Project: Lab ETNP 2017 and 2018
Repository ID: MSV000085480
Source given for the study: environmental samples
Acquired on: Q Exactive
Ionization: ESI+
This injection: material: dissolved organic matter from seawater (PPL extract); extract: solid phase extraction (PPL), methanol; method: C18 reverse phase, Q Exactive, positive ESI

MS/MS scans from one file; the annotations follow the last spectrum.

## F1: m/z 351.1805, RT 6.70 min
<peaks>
107.0855   57% C8H11+
133.1009   45%
145.1012   53%
157.1012   51% C12H13+
159.1169   50% C12H15+
161.0960   39% C11H13O+
165.0548   65% C9H9O3+
171.1170   50% C13H15+
173.0960   43% C12H13O+
185.0961   45% C13H13O+
185.1328   43% C14H17+
199.1117   64% C14H15O+
213.0919   43%
213.1269   50% C15H17O+
217.1220   48% C14H17O2+
224.1038   57% C12H16O4+•
227.1068   40%
227.1426   46% C16H19O+
231.1017   45% C14H15O3+
231.1375   48% C15H19O2+
241.1227   44% C16H17O2+
245.1176   45% C15H17O3+
245.1535   58% C16H21O2+
255.1375   57% C17H19O2+ (C2H8O4 lost)
259.1327   52% C16H19O3+ (C3H8O3 lost)
273.1121   54% C16H17O4+ (C3H10O2 lost)
273.1482   58% C17H21O3+ (C2H6O3 lost)
287.1281   41% C17H19O4+ (C2H8O2 lost)
287.1640   71% C18H23O3+ (CH2O2 + H2O lost)
301.1431   47% C18H21O4+ (CH6O2 lost)
305.1384   40% C17H21O5+ (C2H6O lost)
305.1748   46% C18H25O4+ (CH2O2 lost)
315.1584   52% C19H23O4+ (2 H2O lost)
333.1320   43%
333.1696   100% C19H25O5+ (H2O lost)
351.1805   100% precursor
</peaks>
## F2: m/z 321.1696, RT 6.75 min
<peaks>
105.0699   20% C8H9+
107.0854   22% C8H11+
109.0648   21% C7H9O+
119.0856   21% C9H11+
123.0803   24% C8H11O+
133.1013   18%
135.0803   19% C9H11O+
145.1012   29%
157.1012   24% C12H13+
159.0806   20% C11H11O+
159.1170   29% C12H15+
161.0961   26% C11H13O+
171.1169   29% C13H15+
173.0962   30% C12H13O+
173.1324   22% C13H17+
183.1170   18% C14H15+
187.1118   28% C13H15O+
197.1326   21% C15H17+
201.0908   27% C13H13O2+
201.1276   29% C14H17O+
215.1069   40% C14H15O2+
215.1427   30% C15H19O+
229.1226   28% C15H17O2+ (C3H8O3 lost)
229.1581   19% C16H21O+ (C2H4O4 lost)
243.0981   19%
243.1375   43% C16H19O2+ (C2H6O3 lost)
257.1532   35% C17H21O2+ (CH2O2 + H2O lost)
261.1093   21%
261.1478   39% C16H21O3+ (C2H4O2 lost)
275.1295   18%
275.1640   41% C17H23O3+ (CH2O2 lost)
279.1336   40%
285.1484   33% C18H21O3+ (2 H2O lost)
303.1284   30%
303.1594   56% C18H23O4+ (H2O lost)
321.1701   100% precursor
</peaks>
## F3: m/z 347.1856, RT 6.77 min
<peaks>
83.0493   34% C5H7O+
119.0854   31% C9H11+
145.1012   31%
147.0804   35% C10H11O+
149.0958   32% C10H13O+
157.1012   30% C12H13+
159.0804   33% C11H11O+
159.1171   33% C12H15+
161.0963   36% C11H13O+
171.1170   34% C13H15+
173.0962   34% C12H13O+
173.1325   68% C13H17+
175.1120   36% C12H15O+
183.1169   34% C14H15+
185.0965   30% C13H13O+
185.1325   42% C14H17+
187.1117   30% C13H15O+
189.1276   28% C13H17O+
199.1117   49% C14H15O+
201.1275   100% C14H17O+
213.1278   32% C15H17O+
217.1585   31% C15H21O+
227.1070   43% C15H15O2+
229.1223   65% C15H17O2+
241.1222   27% C16H17O2+
241.1591   54% C17H21O+
255.1381   30% C17H19O2+ (C3H8O3 lost)
269.1534   83% C18H21O2+ (C2H6O3 lost)
283.1689   64% C19H23O2+ (CH2O2 + H2O lost)
287.1282   32% C17H19O4+ (C3H8O lost)
287.1641   66% C18H23O3+ (C2H4O2 lost)
301.1432   29% C18H21O4+ (C2H6O lost)
301.1794   46% C19H25O3+ (CH2O2 lost)
311.1636   57% C20H23O3+ (2 H2O lost)
329.1746   98% C20H25O4+ (H2O lost)
347.1860   90% precursor
</peaks>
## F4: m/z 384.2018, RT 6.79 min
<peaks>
109.0650   18% C7H9O+
119.0856   18% C9H11+
161.0966   18% C11H13O+
173.0959   18% C12H13O+
173.1329   16% C13H17+
189.0910   17% C12H13O2+
215.1071   21%
215.1434   18% C15H19O+
225.1281   18% C16H17O+
229.1225   28%
243.1384   30% C16H19O2+
257.1168   19% C16H17O3+
257.1541   28% C17H21O2+
261.1138   19%
261.1475   20% C16H21O3+
271.1328   35% C17H19O3+
275.1274   22% C16H19O4+
285.1483   31% C18H21O3+ (CH9NO4 lost)
285.1839   18%
289.1070   24% C16H17O5+ (C3H13NO2 lost)
289.1433   47% C17H21O4+ (C2H9NO3 lost)
299.1275   26% C18H19O4+ (CH11NO3 lost)
303.1587   57% C18H23O4+ (CH7NO3 lost)
307.1172   21% C16H19O6+ (C3H11NO lost)
307.1541   29% C17H23O5+ (C2H7NO2 lost)
317.1383   42% C18H21O5+ (CH9NO2 lost)
321.1329   20% C17H21O6+ (C2H9NO lost)
321.1696   56% C18H25O5+ (CH5NO2 lost)
331.1537   51% C19H23O5+ (2 H2O + NH3 lost)
331.1906   29%
335.1490   45% C18H23O6+ (CH7NO lost)
349.1271   23%
349.1646   100% C19H25O6+ (H2O + NH3 lost)
349.2016   36%
367.1371   26%
367.1754   69% C19H27O7+ (NH3 lost)
</peaks>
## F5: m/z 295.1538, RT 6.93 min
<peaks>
105.0699   36% C8H9+
107.0856   33% C8H11+
109.0648   31% C7H9O+
111.0440   32% C6H7O2+
119.0856   41% C9H11+
121.1012   65% C9H13+
131.0857   31% C10H11+
133.1013   45%
135.0804   29% C9H11O+
145.1010   35%
147.0803   37% C10H11O+
147.1170   39% C11H15+
149.0961   30% C10H13O+
157.1014   49% C12H13+
161.0963   44% C11H13O+
161.1326   36% C12H17+
171.1169   40% C13H15+
173.0961   32% C12H13O+
175.0750   36% C11H11O2+
175.1118   67% C12H15O+
189.0914   41% C12H13O2+
189.1273   56% C13H17O+
191.1069   46% C12H15O2+
199.1118   33% C14H15O+ (C2H8O4 lost)
203.1064   53% C13H15O2+ (C3H8O3 lost)
207.1379   29% C13H19O2+ (C3H4O3 lost)
217.0867   33% C13H13O3+ (C3H10O2 lost)
217.1224   87% C14H17O2+ (C2H6O3 lost)
231.1381   78% C15H19O2+ (CH2O2 + H2O lost)
235.1314   56%
245.1176   30% C15H17O3+ (CH6O2 lost)
249.1486   42% C15H21O3+ (CH2O2 lost)
259.1328   50% C16H19O3+ (2 H2O lost)
263.1283   47% C15H19O4+ (CH4O lost)
277.1436   100% C16H21O4+ (H2O lost)
295.1540   72% precursor
</peaks>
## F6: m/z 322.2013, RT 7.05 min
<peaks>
81.0701   3% C6H9+
83.0492   3% C5H7O+
93.0699   3% C7H9+
97.0649   3% C6H9O+
107.0855   3% C8H11+
109.0648   3% C7H9O+
115.0756   5% C6H11O2+
119.0855   3% C9H11+
121.0649   15% C8H9O+
123.0804   3% C8H11O+
124.0761   7% C7H10NO+
133.1013   3%
138.0911   6% C8H12NO+
145.1015   3%
159.1167   3% C12H15+
171.1171   3% C13H15+
187.1120   3% C13H15O+
192.1384   3% C12H18NO+
220.1339   6% C13H18NO2+
230.1248   3%
238.1435   4% C13H20NO3+ (C5H8O lost)
244.1400   3%
245.1178   3% C15H17O3+ (C3H11NO lost)
259.1324   3% C16H19O3+ (C2H9NO lost)
262.1470   4%
286.1815   6% C18H24NO2+ (2 H2O lost)
287.1279   5%
287.1641   6% C18H23O3+ (H2O + NH3 lost)
290.1033   3%
290.1404   6%
304.1576   6%
304.1909   27% C18H26NO3+ (H2O lost)
304.2272   3%
305.1375   7%
305.1743   6% C18H25O4+ (NH3 lost)
322.2015   100% precursor
</peaks>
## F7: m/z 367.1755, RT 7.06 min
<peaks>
95.0857   47% C7H11+
107.0856   57% C8H11+
109.0648   52% C7H9O+
119.0858   69% C9H11+
123.0803   47% C8H11O+
145.1012   55%
157.1016   57% C12H13+
159.0806   52% C11H11O+
159.1170   66% C12H15+
161.0964   51% C11H13O+
171.1169   47% C13H15+
173.0962   67% C12H13O+
173.1329   45% C13H17+
175.1123   51% C12H15O+
183.1169   49% C14H15+
187.1116   66% C13H15O+
201.0909   56% C13H13O2+
201.1281   62% C14H17O+
211.1125   46%
215.1074   61% C14H15O2+
229.1226   65% C15H17O2+
243.1384   66% C16H19O2+
257.1537   53% C17H21O2+
261.1479   53% C16H21O3+
271.1331   67% C17H19O3+ (C2H8O4 lost)
275.1278   59% C16H19O4+ (C3H8O3 lost)
285.1485   48% C18H21O3+ (CH6O4 lost)
289.1432   88% C17H21O4+ (C2H6O3 lost)
303.1592   59% C18H23O4+ (CH2O2 + H2O lost)
317.1382   52% C18H21O5+ (CH6O2 lost)
321.1688   50% C18H25O5+ (CH2O2 lost)
331.1536   52% C19H23O5+ (2 H2O lost)
331.1908   46%
335.1511   62%
349.1648   69% C19H25O6+ (H2O lost)
367.1745   100% precursor
</peaks>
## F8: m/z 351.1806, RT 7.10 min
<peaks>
105.0698   39% C8H9+
109.0649   42% C7H9O+
119.0856   47% C9H11+
133.1013   40%
135.0805   48% C9H11O+
145.1011   47%
157.1011   46% C12H13+
159.1171   43% C12H15+
171.1169   52% C13H15+
173.0962   45% C12H13O+
185.0961   43% C13H13O+
185.1326   45% C14H17+
187.1116   41% C13H15O+
189.0910   46% C12H13O2+
199.1112   44% C14H15O+
203.1067   39% C13H15O2+
213.1273   51% C15H17O+
224.1043   55% C12H16O4+•
227.1431   47% C16H19O+
231.1376   43% C15H19O2+
241.1228   41% C16H17O2+
245.1170   41% C15H17O3+
245.1537   47% C16H21O2+
255.1378   50% C17H19O2+ (C2H8O4 lost)
259.0954   45%
259.1322   48% C16H19O3+ (C3H8O3 lost)
273.1124   42% C16H17O4+ (C3H10O2 lost)
273.1483   80% C17H21O3+ (C2H6O3 lost)
287.1641   60% C18H23O3+ (CH2O2 + H2O lost)
291.1226   43% C16H19O5+ (C3H8O lost)
301.1432   49% C18H21O4+ (CH6O2 lost)
305.1743   50% C18H25O4+ (CH2O2 lost)
315.1583   61% C19H23O4+ (2 H2O lost)
319.1550   40% C18H23O5+ (CH4O lost)
333.1698   100% C19H25O5+ (H2O lost)
351.1800   93% precursor
</peaks>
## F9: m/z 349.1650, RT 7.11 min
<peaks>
93.0698   25% C7H9+
95.0854   26% C7H11+
107.0857   28% C8H11+
109.0649   44% C7H9O+
119.0857   29% C9H11+
121.1011   23% C9H13+
133.1010   26%
145.1014   26%
157.1012   40% C12H13+
159.1172   29% C12H15+
171.1167   33% C13H15+
173.0963   28% C12H13O+
183.1170   35% C14H15+
187.1119   26% C13H15O+
197.0965   24% C14H13O+
197.1326   25% C15H17+
201.0913   24% C13H13O2+
211.1119   31% C15H15O+
211.1482   23% C16H19+
215.1066   28% C14H15O2+
225.1274   36% C16H17O+
229.1219   34% C15H17O2+
243.1377   39% C16H19O2+
257.1172   28% C16H17O3+ (C3H8O3 lost)
257.1533   34% C17H21O2+ (C2H4O4 lost)
271.1328   51% C17H19O3+ (C2H6O3 lost)
271.1692   27% C18H23O2+ (CH2O4 lost)
285.1483   38% C18H21O3+ (CH2O2 + H2O lost)
285.1844   26%
289.1432   38% C17H21O4+ (C2H4O2 lost)
303.1588   39% C18H23O4+ (CH2O2 lost)
313.1790   25%
317.1395   28% C18H21O5+ (CH4O lost)
331.1533   45% C19H23O5+ (H2O lost)
331.1903   48%
349.1637   100% precursor
</peaks>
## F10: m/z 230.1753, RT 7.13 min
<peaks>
85.0649   4% C5H9O+
88.1122   17% C5H14N+
111.0441   6% C6H7O2+
170.1540   79% C10H20NO+ (C2H4O2 lost)
195.1380   3%
198.1489   100% C11H20NO2+ (CH4O lost)
230.1738   5% precursor
</peaks>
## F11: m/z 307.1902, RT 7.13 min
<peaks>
81.0701   5% C6H9+
107.0854   5% C8H11+
109.0648   10% C7H9O+
119.0856   6% C9H11+
123.0804   15% C8H11O+
127.0754   5% C7H11O2+
133.1011   5%
135.0805   5% C9H11O+
145.1010   8%
149.0962   5% C10H13O+
151.0754   100% C9H11O2+
159.0804   5% C11H11O+
159.1168   7% C12H15+
163.0752   5% C10H11O2+
171.1167   5% C13H15+
173.0963   7% C12H13O+
173.1324   4% C13H17+
187.1117   8% C13H15O+
189.1275   29% C13H17O+
201.0908   5%
201.1275   6% C14H17O+
205.1223   5% C13H17O2+
207.1380   50% C13H19O2+
213.1272   5% C15H17O+ (C3H10O3 lost)
215.1067   7%
229.1224   9% C15H17O2+ (C3H10O2 lost)
231.1385   5% C15H19O2+ (C3H8O2 lost)
233.1168   7% C14H17O3+ (C4H10O lost)
247.1326   8% C15H19O3+ (C3H8O lost)
249.1483   6% C15H21O3+ (C3H6O lost)
261.1485   6% C16H21O3+ (C2H6O lost)
271.1691   6% C18H23O2+ (2 H2O lost)
275.1281   6%
289.1432   8%
289.1796   13% C18H25O3+ (H2O lost)
307.1902   30% precursor
</peaks>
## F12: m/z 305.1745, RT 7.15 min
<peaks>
83.0493   14% C5H7O+
105.0698   20% C8H9+
109.0650   17% C7H9O+
119.0855   19% C9H11+
121.0647   14% C8H9O+
131.0857   15% C10H11+
133.1011   14%
143.0854   19% C11H11+
145.1012   100%
157.1014   28% C12H13+
159.0806   14% C11H11O+
159.1169   20% C12H15+
161.0963   18% C11H13O+
171.1165   23% C13H15+
173.0963   15% C12H13O+
175.1120   18% C12H15O+
185.0962   22% C13H13O+
185.1322   22% C14H17+
187.1117   14% C13H15O+
189.0911   14% C12H13O2+
189.1275   14% C13H17O+
199.1120   25% C14H15O+
203.1069   17% C13H15O2+
213.1272   15% C15H17O+ (C3H8O3 lost)
217.1227   15% C14H17O2+ (C4H8O2 lost)
227.1067   23% C15H15O2+ (C3H10O2 lost)
227.1432   19% C16H19O+ (C2H6O3 lost)
231.1384   18% C15H19O2+ (C3H6O2 lost)
245.1171   27% C15H17O3+ (C3H8O lost)
245.1534   26% C16H21O2+ (C2H4O2 lost)
259.1341   18%
259.1696   25% C17H23O2+ (CH2O2 lost)
269.1534   17% C18H21O2+ (2 H2O lost)
287.1282   20%
287.1640   51% C18H23O3+ (H2O lost)
305.1742   90% precursor
</peaks>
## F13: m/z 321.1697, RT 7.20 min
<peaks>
83.0492   23% C5H7O+
105.0698   24% C8H9+
107.0856   28% C8H11+
109.0650   29% C7H9O+
119.0855   31% C9H11+
131.0855   23% C10H11+
133.1010   25%
135.0805   25% C9H11O+
145.1012   23%
149.0963   20% C10H13O+
151.0753   19% C9H11O2+
157.1013   26% C12H13+
159.0806   27% C11H11O+
159.1168   31% C12H15+
161.0959   27% C11H13O+
169.1012   23% C13H13+
173.0960   28% C12H13O+
173.1327   26% C13H17+
175.1122   23% C12H15O+
187.1115   25% C13H15O+
197.1324   21% C15H17+
201.0910   32% C13H13O2+
201.1275   27% C14H17O+
215.1072   25% C14H15O2+
215.1425   31% C15H19O+
229.1223   36% C15H17O2+ (C3H8O3 lost)
243.1013   23% C15H15O3+ (C3H10O2 lost)
243.1379   45% C16H19O2+ (C2H6O3 lost)
257.1536   34% C17H21O2+ (CH2O2 + H2O lost)
261.1127   20% C15H17O4+ (C3H8O lost)
261.1483   46% C16H21O3+ (C2H4O2 lost)
275.1637   38% C17H23O3+ (CH2O2 lost)
285.1484   28% C18H21O3+ (2 H2O lost)
289.1436   31% C17H21O4+ (CH4O lost)
303.1590   67% C18H23O4+ (H2O lost)
321.1697   100% precursor
</peaks>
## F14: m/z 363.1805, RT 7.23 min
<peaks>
93.0700   33% C7H9+
105.0698   23% C8H9+
107.0856   27% C8H11+
109.0650   24% C7H9O+
119.0856   25% C9H11+
135.0806   22% C9H11O+
145.1010   29%
157.1016   33% C12H13+
159.1169   24% C12H15+
161.0963   23% C11H13O+
171.1166   29% C13H15+
173.0960   22% C12H13O+
183.1169   27% C14H15+
187.1119   23% C13H15O+
197.0962   23% C14H13O+
197.1325   30% C15H17+
199.1122   25% C14H15O+
215.1068   24% C14H15O2+
225.1277   30% C16H17O+
229.1217   26% C15H17O2+
239.1431   24% C17H19O+
243.1380   30% C16H19O2+
257.1536   31% C17H21O2+
267.1380   25% C18H19O2+ (C2H8O4 lost)
271.1333   27% C17H19O3+ (C3H8O3 lost)
271.1667   29%
281.1537   23% C19H21O2+ (CH6O4 lost)
285.1485   42% C18H21O3+ (C2H6O3 lost)
299.1641   62% C19H23O3+ (CH2O2 + H2O lost)
303.1588   32% C18H23O4+ (C2H4O2 lost)
313.1436   24% C19H21O4+ (CH6O2 lost)
317.1747   41% C19H25O4+ (CH2O2 lost)
327.1595   31% C20H23O4+ (2 H2O lost)
331.1560   26%
345.1700   65% C20H25O5+ (H2O lost)
363.1805   100% precursor
</peaks>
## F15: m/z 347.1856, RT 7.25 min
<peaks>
81.0699   18% C6H9+
109.0649   20% C7H9O+
119.0855   24% C9H11+
133.1008   18%
157.1013   24% C12H13+
159.0804   20% C11H11O+
161.0967   20% C11H13O+
171.1163   28% C13H15+
173.0963   27% C12H13O+
185.0965   19% C13H13O+
185.1319   19% C14H17+
195.1170   20% C15H15+
199.1121   23% C14H15O+
209.1329   20% C16H17+
213.1263   19%
223.1135   18%
223.1484   18% C17H19+
227.1069   29% C15H15O2+
227.1425   26% C16H19O+
237.1286   21%
241.1226   22% C16H17O2+
241.1590   22% C17H21O+
255.1384   23% C17H19O2+ (C3H8O3 lost)
269.1172   20% C17H17O3+ (C3H10O2 lost)
269.1534   34% C18H21O2+ (C2H6O3 lost)
283.1330   18% C18H19O3+ (C2H8O2 lost)
283.1692   32% C19H23O2+ (CH2O2 + H2O lost)
287.1275   19% C17H19O4+ (C3H8O lost)
287.1639   35% C18H23O3+ (C2H4O2 lost)
301.1433   19% C18H21O4+ (C2H6O lost)
301.1792   31% C19H25O3+ (CH2O2 lost)
311.1636   26% C20H23O3+ (2 H2O lost)
315.1591   22% C19H23O4+ (CH4O lost)
329.1375   28%
329.1745   100% C20H25O4+ (H2O lost)
347.1859   95% precursor
</peaks>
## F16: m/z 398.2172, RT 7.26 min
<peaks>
107.0858   20% C8H11+
121.1014   20% C9H13+
157.1009   22% C12H13+
171.1165   24% C13H15+
173.0958   20% C12H13O+
187.1119   19% C13H15O+
203.1068   24% C13H15O2+
217.1219   22% C14H17O2+
229.1230   20%
243.1383   33%
257.1526   32% C17H21O2+
261.1484   22% C16H21O3+
271.0998   20%
271.1317   24%
285.1485   43% C18H21O3+
289.1428   22% C17H21O4+
299.1646   30% C19H23O3+ (CH9NO4 lost)
303.1223   34% C17H19O5+ (C3H13NO2 lost)
303.1589   56% C18H23O4+ (C2H9NO3 lost)
313.1436   28% C19H21O4+ (CH11NO3 lost)
317.1378   22% C18H21O5+ (C2H11NO2 lost)
317.1747   50% C19H25O4+ (CH7NO3 lost)
321.1333   24% C17H21O6+ (C3H11NO lost)
321.1698   37% C18H25O5+ (C2H7NO2 lost)
327.1592   19% C20H23O4+ (H9NO3 lost)
331.1165   20%
331.1541   51% C19H23O5+ (CH9NO2 lost)
335.1477   29% C18H23O6+ (C2H9NO lost)
335.1854   39% C19H27O5+ (CH5NO2 lost)
345.1701   58% C20H25O5+ (2 H2O + NH3 lost)
349.1273   30%
349.1650   50% C19H25O6+ (CH7NO lost)
363.1425   39%
363.1806   100% C20H27O6+ (H2O + NH3 lost)
381.1464   36%
381.1961   47%
</peaks>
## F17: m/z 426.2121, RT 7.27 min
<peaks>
133.1008   20%
161.0959   25% C11H13O+
183.1164   22% C14H15+
187.1119   20% C13H15O+
211.1119   21% C15H15O+
215.1069   21% C14H15O2+
225.1279   20% C16H17O+
229.1231   22% C15H17O2+
243.1384   24% C16H19O2+
253.1227   23%
257.1180   25%
257.1530   21% C17H21O2+
267.1376   29% C18H19O2+
271.1327   31%
285.1482   42% C18H21O3+
289.1432   20% C17H21O4+
299.1269   31% C18H19O4+
299.1638   25% C19H23O3+
303.1587   26% C18H23O4+
313.1432   46% C19H21O4+
313.1799   22% C20H25O3+
317.1383   32% C18H21O5+
327.1584   24% C20H23O4+ (CH9NO4 lost)
331.1537   48% C19H23O5+ (C2H9NO3 lost)
341.1748   24%
345.1694   46% C20H25O5+ (CH7NO3 lost)
349.1649   20% C19H25O6+ (C2H7NO2 lost)
359.1489   47% C20H23O6+ (CH9NO2 lost)
359.1866   22%
363.1802   42% C20H27O6+ (CH5NO2 lost)
373.1624   36%
373.2060   33%
377.1605   57% C20H25O7+ (CH7NO lost)
391.1734   100% C21H27O7+ (H2O + NH3 lost)
391.2137   24%
409.1859   53% C21H29O8+ (NH3 lost)
</peaks>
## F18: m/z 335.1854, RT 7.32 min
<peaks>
105.0698   33% C8H9+
107.0855   39% C8H11+
109.1013   30% C8H13+
119.0856   43% C9H11+
133.1013   32%
145.1011   44%
157.1015   40% C12H13+
159.0808   29% C11H11O+
159.1168   37% C12H15+
161.0963   29% C11H13O+
169.1010   35% C13H13+
171.1170   43% C13H15+
173.0964   35% C12H13O+
173.1325   32% C13H17+
187.1116   43% C13H15O+
193.0858   29% C11H13O3+
201.1273   36% C14H17O+
207.1011   37% C12H15O3+
208.1100   29% C12H16O3+•
215.1068   35% C14H15O2+
215.1430   30% C15H19O+
229.1225   47% C15H17O2+
243.1381   43% C16H19O2+ (C3H8O3 lost)
257.1166   36% C16H17O3+ (C3H10O2 lost)
257.1540   53% C17H21O2+ (C2H6O3 lost)
271.1326   29% C17H19O3+ (C2H8O2 lost)
271.1678   42%
275.1276   31% C16H19O4+ (C3H8O lost)
275.1628   34%
289.1431   31% C17H21O4+ (C2H6O lost)
289.1795   33% C18H25O3+ (CH2O2 lost)
299.1639   49% C19H23O3+ (2 H2O lost)
303.1593   42% C18H23O4+ (CH4O lost)
317.1382   45%
317.1744   82% C19H25O4+ (H2O lost)
335.1854   100% precursor
</peaks>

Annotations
F1 (351.1805): Ion formula C19H27O6+; adduct and structure open.
F2 (321.1696): Ion formula C18H25O5+; adduct and structure open.
F3 (347.1856): Ion formula C20H27O5+; adduct and structure open.
F4 (384.2018): Ion C19H30NO7+, likely [M+NH4]+ of C19H26O7; structure open.
F5 (295.1538): Ion C16H23O5+, likely [M+H]+ of C16H22O5; structure open.
F6 (322.2013): Ion formula C18H28NO4+; adduct and structure open.
F7 (367.1755): Ion C19H27O7+, likely [M+H]+ of C19H26O7; structure open.
F8 (351.1806): Ion formula C19H27O6+; adduct and structure open.
F9 (349.1650): Ion formula C19H25O6+; adduct and structure open.
F10 (230.1753): Ion C12H24NO3+, likely [M+H]+ of C12H23NO3; structure open. Likely class: Fatty Acyls.
F11 (307.1902): Ion formula C18H27O4+; adduct and structure open.
F12 (305.1745): Ion formula C18H25O4+; adduct and structure open. Possibly an in-source product of F8.
F13 (321.1697): Ion formula C18H25O5+; adduct and structure open.
F14 (363.1805): Ion formula C20H27O6+; adduct and structure open.
F15 (347.1856): Ion formula C20H27O5+; adduct and structure open.
F16 (398.2172): Ion C20H32NO7+, likely [M+NH4]+ of C20H28O7; structure open.
F17 (426.2121): Ion C21H32NO8+, likely [M+NH4]+ of C21H28O8; structure open.
F18 (335.1854): Ion formula C19H27O5+; adduct and structure open.
